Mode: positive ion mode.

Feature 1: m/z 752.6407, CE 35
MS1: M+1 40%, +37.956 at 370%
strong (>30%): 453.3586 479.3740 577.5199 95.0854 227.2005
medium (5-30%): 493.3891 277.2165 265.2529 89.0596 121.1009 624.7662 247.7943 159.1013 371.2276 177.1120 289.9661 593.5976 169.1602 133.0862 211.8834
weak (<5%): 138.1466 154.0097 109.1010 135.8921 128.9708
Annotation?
Ion formula C45H86NO7+; adduct and structure open. Class: Glycerolipids. It comes off at 557 s.
Annotated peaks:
- m/z 95.0854 C7H11+
- m/z 109.1010 C8H13+
- m/z 121.1009 C9H13+
- m/z 159.1013 C8H15O3+
- m/z 227.2005 C14H27O2+
- m/z 265.2529 C18H33O+
- m/z 277.2165 C18H29O2+
- m/z 453.3586 C27H49O5+
- m/z 479.3740 C29H51O5+
- m/z 493.3891 C30H53O5+
- m/z 577.5199 C37H69O4+ (loss of C8H17NO3)

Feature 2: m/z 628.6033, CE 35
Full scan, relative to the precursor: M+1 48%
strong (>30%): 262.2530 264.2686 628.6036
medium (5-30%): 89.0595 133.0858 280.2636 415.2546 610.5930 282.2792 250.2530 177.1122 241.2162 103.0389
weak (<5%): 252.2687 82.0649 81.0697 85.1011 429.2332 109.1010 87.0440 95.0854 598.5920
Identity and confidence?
Ion formula C42H78NO2+; adduct and structure open. It comes off at 558 s.
Annotated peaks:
- m/z 241.2162 C15H29O2+
- m/z 250.2530 C17H32N+
- m/z 252.2687 C17H34N+
- m/z 262.2530 C18H32N+
- m/z 264.2686 C18H34N+
- m/z 280.2636 C18H34NO+
- m/z 282.2792 C18H36NO+
- m/z 610.5930 C42H76NO+ (loss of H2O)
- m/z 628.6036 precursor

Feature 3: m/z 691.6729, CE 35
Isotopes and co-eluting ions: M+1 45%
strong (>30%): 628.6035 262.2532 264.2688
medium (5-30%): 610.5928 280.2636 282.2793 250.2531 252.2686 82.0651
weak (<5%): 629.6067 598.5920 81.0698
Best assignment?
Ion C44H87N2O3+, likely [M+NH4]+ of C44H83NO3; structure open. It comes off at 560 s.
Annotated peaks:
- m/z 82.0651 C5H8N+
- m/z 250.2531 C17H32N+
- m/z 252.2686 C17H34N+
- m/z 262.2532 C18H32N+
- m/z 264.2688 C18H34N+
- m/z 280.2636 C18H34NO+
- m/z 282.2793 C18H36NO+
- m/z 610.5928 C42H76NO+ (loss of C2H11NO2)
- m/z 628.6035 C42H78NO2+ (loss of C2H9NO)

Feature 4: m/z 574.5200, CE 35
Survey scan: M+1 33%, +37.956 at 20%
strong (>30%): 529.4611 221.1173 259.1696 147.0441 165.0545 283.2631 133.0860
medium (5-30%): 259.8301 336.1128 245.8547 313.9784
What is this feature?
Ion C37H68NO3+, likely [M+NH4]+ of C37H64O3; structure open. It comes off at 561 s.
Structure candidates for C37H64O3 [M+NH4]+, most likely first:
- CCCCCCCCCCCCCCCCCCCCOC(=O)C=Cc1cc(C(C)(C)C)c(O)c(C(C)(C)C)c1 (in silico), p=20%
- something else, p=80%
Annotated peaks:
- m/z 147.0441 C9H7O2+
- m/z 165.0545 C9H9O3+
- m/z 221.1173 C13H17O3+
- m/z 259.1696 C17H23O2+
- m/z 283.2631 C18H35O2+
- m/z 529.4611 C35H61O3+ (loss of C2H7N)

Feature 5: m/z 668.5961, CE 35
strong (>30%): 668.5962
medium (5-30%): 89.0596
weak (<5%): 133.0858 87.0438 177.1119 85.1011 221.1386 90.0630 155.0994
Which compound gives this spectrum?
[M+Na]+ of Cer 42:3;O2, C42H79NO3. Another ion of the same compound would help confirm this. It comes off at 561 s.
Annotated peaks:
- m/z 85.1011 C6H13+
- m/z 87.0438 C4H7O2+
- m/z 668.5962 precursor

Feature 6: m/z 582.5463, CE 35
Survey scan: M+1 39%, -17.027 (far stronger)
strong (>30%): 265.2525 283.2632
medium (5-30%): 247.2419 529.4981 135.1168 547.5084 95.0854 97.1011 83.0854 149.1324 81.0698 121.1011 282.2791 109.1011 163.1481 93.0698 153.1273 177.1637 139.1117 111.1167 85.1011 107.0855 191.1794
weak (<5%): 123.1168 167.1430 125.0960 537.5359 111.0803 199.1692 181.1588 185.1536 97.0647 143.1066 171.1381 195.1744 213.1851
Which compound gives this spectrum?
Ion formula C36H72NO4+; adduct and structure open. Class: Fatty Acyls. It comes off at 566 s.
Annotated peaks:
- m/z 81.0698 C6H9+
- m/z 83.0854 C6H11+
- m/z 85.1011 C6H13+
- m/z 93.0698 C7H9+
- m/z 95.0854 C7H11+
- m/z 97.1011 C7H13+
- m/z 107.0855 C8H11+
- m/z 109.1011 C8H13+
- m/z 111.0803 C7H11O+
- m/z 111.1167 C8H15+
- m/z 121.1011 C9H13+
- m/z 123.1168 C9H15+
- m/z 125.0960 C8H13O+
- m/z 135.1168 C10H15+
- m/z 139.1117 C9H15O+
- m/z 149.1324 C11H17+
- m/z 153.1273 C10H17O+
- m/z 163.1481 C12H19+
- m/z 167.1430 C11H19O+
- m/z 177.1637 C13H21+
- m/z 191.1794 C14H23+
- m/z 199.1692 C12H23O2+
- m/z 247.2419 C18H31+
- m/z 265.2525 C18H33O+
- m/z 282.2791 C18H36NO+
- m/z 283.2632 C18H35O2+
- m/z 529.4981 C36H65O2+ (loss of 2 H2O + NH3)
- m/z 547.5084 C36H67O3+ (loss of H2O + NH3)

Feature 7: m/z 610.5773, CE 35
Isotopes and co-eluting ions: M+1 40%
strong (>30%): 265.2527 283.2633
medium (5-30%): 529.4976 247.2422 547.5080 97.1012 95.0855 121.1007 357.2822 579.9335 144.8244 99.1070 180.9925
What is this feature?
Ion formula C38H76NO4+; adduct and structure open. It comes off at 566 s.
Annotated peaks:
- m/z 95.0855 C7H11+
- m/z 97.1012 C7H13+
- m/z 121.1007 C9H13+
- m/z 247.2422 C18H31+
- m/z 265.2527 C18H33O+
- m/z 283.2633 C18H35O2+
- m/z 529.4976 C36H65O2+ (loss of C2H11NO2)
- m/z 547.5080 C36H67O3+ (loss of C2H9NO)

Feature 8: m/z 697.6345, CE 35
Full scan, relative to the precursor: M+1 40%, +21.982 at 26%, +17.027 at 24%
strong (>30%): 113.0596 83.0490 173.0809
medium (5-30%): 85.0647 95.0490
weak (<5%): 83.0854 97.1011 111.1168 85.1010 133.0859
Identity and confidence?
Ion C43H85O6+; neutral C43H84O6, RDBE 2; structure open. It comes off at 567 s.
Annotated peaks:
- m/z 83.0490 C5H7O+
- m/z 83.0854 C6H11+
- m/z 85.0647 C5H9O+
- m/z 95.0490 C6H7O+
- m/z 97.1011 C7H13+
- m/z 111.1168 C8H15+
- m/z 113.0596 C6H9O2+
- m/z 173.0809 C8H13O4+

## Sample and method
Organism or sample type: Homo sapiens
Acquired on: Obitrap ID-X Tribrid
Study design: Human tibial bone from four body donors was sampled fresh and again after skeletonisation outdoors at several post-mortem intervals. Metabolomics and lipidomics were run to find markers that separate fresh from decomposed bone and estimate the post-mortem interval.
Sample metadata: clinical group: deceased body donor; method: reversed-phase C18, positive ESI, lipidomics; decomposition stage: Skeletonised; material: tibial bone; time: 834 days post-mortem
Study: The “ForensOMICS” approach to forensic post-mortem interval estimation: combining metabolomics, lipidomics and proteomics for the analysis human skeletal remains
